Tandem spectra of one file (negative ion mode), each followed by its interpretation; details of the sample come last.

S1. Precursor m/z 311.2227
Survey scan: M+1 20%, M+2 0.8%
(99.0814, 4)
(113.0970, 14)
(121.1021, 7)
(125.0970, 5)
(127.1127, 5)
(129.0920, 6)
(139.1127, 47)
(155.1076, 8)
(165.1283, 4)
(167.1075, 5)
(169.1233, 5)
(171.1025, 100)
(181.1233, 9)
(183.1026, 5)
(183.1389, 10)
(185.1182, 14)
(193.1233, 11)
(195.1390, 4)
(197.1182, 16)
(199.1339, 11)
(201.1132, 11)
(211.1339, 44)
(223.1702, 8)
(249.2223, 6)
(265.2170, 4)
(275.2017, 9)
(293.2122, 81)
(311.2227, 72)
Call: Peaks explained: 293.2122 C18H29O3-, 171.1025 C9H15O3-, 139.1127 C9H15O-. Composition C18H31O4-; not identified further. Likely class: Fatty Acyls. Retention time: 1.3 min. CE 30.

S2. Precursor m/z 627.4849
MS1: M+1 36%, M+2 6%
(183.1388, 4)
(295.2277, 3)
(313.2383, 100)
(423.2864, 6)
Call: Composition C36H67O8-; not identified further. Retention time: 1.3 min. CE 30.

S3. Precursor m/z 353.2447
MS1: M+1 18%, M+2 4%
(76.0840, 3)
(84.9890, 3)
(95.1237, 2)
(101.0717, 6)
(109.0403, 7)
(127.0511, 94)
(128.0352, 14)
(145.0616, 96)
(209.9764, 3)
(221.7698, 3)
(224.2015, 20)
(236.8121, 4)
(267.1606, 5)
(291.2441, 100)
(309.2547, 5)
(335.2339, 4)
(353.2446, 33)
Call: Assigned ions: 291.2441 C18H31N2O-, 224.2015 C14H26NO-, 145.0616 C5H9N2O3-, 128.0352 C5H6NO3-, 127.0511 C5H7N2O2-, 109.0403 C5H5N2O-. Composition C19H33N2O4-; not identified further. Likely class: Carboxylic acids and derivatives. Retention time: 1.4 min. CE 30.

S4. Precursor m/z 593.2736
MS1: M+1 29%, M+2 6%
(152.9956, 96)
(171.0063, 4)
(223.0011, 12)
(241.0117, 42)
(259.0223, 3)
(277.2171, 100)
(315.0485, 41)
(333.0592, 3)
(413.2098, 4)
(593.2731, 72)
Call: Assigned ions: 277.2171 C18H29O2-, 152.9956 C3H6O5P-. [M-H]- of LPI 18:3, C27H47O12P (rule-based lipid annotation). Retention time: 1.4 min. CE 30.

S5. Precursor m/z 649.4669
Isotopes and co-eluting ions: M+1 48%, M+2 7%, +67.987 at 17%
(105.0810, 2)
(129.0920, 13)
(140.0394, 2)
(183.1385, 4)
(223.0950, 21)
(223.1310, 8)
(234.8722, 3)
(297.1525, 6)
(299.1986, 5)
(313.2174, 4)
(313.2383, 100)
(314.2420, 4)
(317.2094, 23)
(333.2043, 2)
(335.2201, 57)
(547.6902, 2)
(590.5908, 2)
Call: Composition C36H66NaO8-; not identified further. Another ion of the same compound would help confirm this. Retention time: 1.4 min. CE 30.

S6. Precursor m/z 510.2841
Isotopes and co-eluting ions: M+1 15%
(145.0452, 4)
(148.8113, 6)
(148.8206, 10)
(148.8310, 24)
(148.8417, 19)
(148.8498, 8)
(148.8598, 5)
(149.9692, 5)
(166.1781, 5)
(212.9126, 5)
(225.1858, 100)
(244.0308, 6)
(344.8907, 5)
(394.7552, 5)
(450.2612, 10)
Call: Assigned ions: 450.2612 C21H41NO7P-, 225.1858 C14H25O2-. LPC 14:1, C22H44NO7P, [M+HCOO]-; lysophosphatidylcholine by its class-specific fragments. The chain is known only by its carbons and double bonds. Retention time: 1.4 min. CE 30.

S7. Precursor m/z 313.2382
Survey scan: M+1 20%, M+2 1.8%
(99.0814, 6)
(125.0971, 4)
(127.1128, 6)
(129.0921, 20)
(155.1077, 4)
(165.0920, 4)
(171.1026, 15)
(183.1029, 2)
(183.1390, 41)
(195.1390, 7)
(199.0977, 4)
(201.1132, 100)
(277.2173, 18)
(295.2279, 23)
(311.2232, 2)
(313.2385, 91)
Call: Fragment formulas: 201.1132 C10H17O4-, 183.1390 C11H19O2-. Composition C18H33O4-; not identified further. Likely class: Fatty Acyls. Retention time: 1.4 min. CE 30.

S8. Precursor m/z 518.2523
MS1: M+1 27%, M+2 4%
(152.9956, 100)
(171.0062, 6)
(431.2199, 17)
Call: Fragments: 431.2199 C21H36O7P-, 152.9956 C3H6O5P-. [M-H]- of LPS 18:3, C24H42NO9P. Retention time: 1.4 min. CE 30.

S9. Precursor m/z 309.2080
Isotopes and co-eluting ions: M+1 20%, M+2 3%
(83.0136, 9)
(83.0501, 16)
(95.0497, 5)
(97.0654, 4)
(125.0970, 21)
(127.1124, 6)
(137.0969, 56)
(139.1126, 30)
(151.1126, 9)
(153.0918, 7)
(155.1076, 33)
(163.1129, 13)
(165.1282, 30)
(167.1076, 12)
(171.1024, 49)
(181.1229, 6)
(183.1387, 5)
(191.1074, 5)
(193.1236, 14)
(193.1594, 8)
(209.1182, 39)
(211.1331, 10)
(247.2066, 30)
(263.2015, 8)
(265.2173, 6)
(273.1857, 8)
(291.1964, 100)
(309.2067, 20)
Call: Fragments: 291.1964 C18H27O3-, 209.1182 C12H17O3-, 171.1024 C9H15O3-, 137.0969 C9H13O-. Composition C18H29O4-; not identified further. Retention time: 1.5 min. CE 30.

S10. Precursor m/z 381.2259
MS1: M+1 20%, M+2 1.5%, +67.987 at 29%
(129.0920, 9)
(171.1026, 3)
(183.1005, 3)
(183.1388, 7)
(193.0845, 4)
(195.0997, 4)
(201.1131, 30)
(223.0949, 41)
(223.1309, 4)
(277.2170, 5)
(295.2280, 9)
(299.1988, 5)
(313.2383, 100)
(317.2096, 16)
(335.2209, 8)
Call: Composition C19H34NaO6-; not identified further. Likely class: Fatty Acyls. Another ion of the same compound would help confirm this. Retention time: 1.5 min. CE 30.

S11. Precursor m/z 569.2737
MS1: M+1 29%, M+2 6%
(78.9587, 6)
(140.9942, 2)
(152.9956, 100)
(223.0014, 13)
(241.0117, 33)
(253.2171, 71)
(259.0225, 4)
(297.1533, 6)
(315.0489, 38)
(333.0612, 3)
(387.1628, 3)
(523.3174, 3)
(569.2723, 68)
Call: Fragments are those of a lysophosphatidylinositol. Mass fits LPI 16:1, C25H47O12P, as [M-H]-. Retention time: 1.5 min. CE 30.

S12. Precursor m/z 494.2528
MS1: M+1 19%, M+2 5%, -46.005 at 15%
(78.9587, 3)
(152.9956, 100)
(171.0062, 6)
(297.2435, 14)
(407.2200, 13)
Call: Fragment formulas: 407.2200 C19H36O7P-, 297.2435 C18H33O3-, 171.0062 C3H8O6P-, 152.9956 C3H6O5P-. Composition C22H41NO9P-; not identified further. Likely class: Glycerophospholipids. Retention time: 1.5 min. CE 30.

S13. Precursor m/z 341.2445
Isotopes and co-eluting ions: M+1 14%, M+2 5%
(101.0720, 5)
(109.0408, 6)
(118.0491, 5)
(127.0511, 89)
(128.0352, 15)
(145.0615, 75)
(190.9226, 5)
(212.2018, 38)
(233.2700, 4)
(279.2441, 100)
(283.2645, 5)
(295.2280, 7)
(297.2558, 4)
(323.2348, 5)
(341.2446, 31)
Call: Fragments: 279.2441 C17H31N2O-, 145.0615 C5H9N2O3-, 127.0511 C5H7N2O2-. C18H33N2O4-; most likely C18H34N2O4 as [M-H]-. No structure assigned. Likely class: Carboxylic acids and derivatives. Retention time: 1.5 min. CE 30.
Candidates for C18H34N2O4 [M-H]-, with the chance of each: 5-amino-5-oxo-2-(tridecanoylamino)pentanoic acid, CCCCCCCCCCCCC(=O)NC(CCC(N)=O)C(=O)O (in silico) (15%) | not listed (85%)

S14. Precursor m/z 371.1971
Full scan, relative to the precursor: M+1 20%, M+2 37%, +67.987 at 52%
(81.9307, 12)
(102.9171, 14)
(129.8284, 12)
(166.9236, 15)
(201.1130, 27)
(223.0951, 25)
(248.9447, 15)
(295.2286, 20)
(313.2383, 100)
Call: Composition C18H33ClNaO4-; not identified further. Another ion of the same compound would help confirm this. Retention time: 1.5 min. CE 30.

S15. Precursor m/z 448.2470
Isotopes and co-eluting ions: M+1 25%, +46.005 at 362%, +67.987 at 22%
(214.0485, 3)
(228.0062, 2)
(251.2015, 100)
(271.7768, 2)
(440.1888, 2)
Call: Fragments are those of a lysophosphatidylethanolamine. Mass fits LPE 16:2, C21H40NO7P, as [M-H]-. Retention time: 1.5 min. CE 30.

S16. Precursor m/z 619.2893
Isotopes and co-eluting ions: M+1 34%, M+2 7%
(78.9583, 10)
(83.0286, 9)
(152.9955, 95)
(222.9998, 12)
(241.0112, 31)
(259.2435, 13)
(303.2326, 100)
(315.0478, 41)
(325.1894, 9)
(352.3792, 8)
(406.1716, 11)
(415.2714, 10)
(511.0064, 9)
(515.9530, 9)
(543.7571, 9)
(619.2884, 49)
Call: Fragment formulas: 315.0478 C9H16O10P-, 303.2326 C20H31O2-, 152.9955 C3H6O5P-. Lipid: LPI 20:4 (C29H49O12P, [M-H]-). The chain is known only by its carbons and double bonds. Retention time: 1.6 min. CE 30.

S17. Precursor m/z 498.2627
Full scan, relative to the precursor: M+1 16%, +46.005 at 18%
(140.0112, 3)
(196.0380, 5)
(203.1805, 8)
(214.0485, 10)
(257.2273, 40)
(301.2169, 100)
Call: lysophosphatidylethanolamine; LPE 20:5; C25H42NO7P; [M-H]-. Retention time: 1.6 min. CE 30.

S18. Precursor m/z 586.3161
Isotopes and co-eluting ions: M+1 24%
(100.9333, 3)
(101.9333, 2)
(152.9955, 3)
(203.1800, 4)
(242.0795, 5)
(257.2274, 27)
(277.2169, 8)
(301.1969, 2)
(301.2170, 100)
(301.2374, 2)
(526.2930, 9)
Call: Main product ions: 301.2170 C20H29O2-, 257.2274 C19H29-. Level 3: LPC 20:5 | C28H48NO7P | [M+HCOO]-. Retention time: 1.6 min. CE 30.

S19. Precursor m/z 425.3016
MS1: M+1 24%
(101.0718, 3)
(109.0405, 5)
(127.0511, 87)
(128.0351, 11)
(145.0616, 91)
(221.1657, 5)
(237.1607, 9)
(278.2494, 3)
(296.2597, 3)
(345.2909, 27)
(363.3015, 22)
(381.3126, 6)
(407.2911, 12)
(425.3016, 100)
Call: Fragment formulas: 407.2911 C23H39N2O4-, 363.3015 C22H39N2O2-, 345.2909 C22H37N2O-, 145.0616 C5H9N2O3-, 128.0351 C5H6NO3-, 127.0511 C5H7N2O2-. Composition C23H41N2O5-; not identified further. Likely class: Carboxylic acids and derivatives. Retention time: 1.7 min. CE 30.

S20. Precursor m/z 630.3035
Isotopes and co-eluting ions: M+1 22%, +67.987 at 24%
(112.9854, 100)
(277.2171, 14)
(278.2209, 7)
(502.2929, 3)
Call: Composition C28H50NNaO11P-; not identified further. Another ion of the same compound would help confirm this. Retention time: 1.7 min. CE 30.

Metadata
Species: Helicoverpa armigera
Instrument: Thermo Fusion Tribrid Orbitrap
This injection: material: whole larvae; medium: artificial diet; method: negative mode; time: early response (0.5-6 h); treatment: artificial diet with rCanPI-7 protease inhibitor; chromatography: Reversed phase; ACQUITY UPLC HSS T3 (100 x 2.1mm,1.8um)
Dataset: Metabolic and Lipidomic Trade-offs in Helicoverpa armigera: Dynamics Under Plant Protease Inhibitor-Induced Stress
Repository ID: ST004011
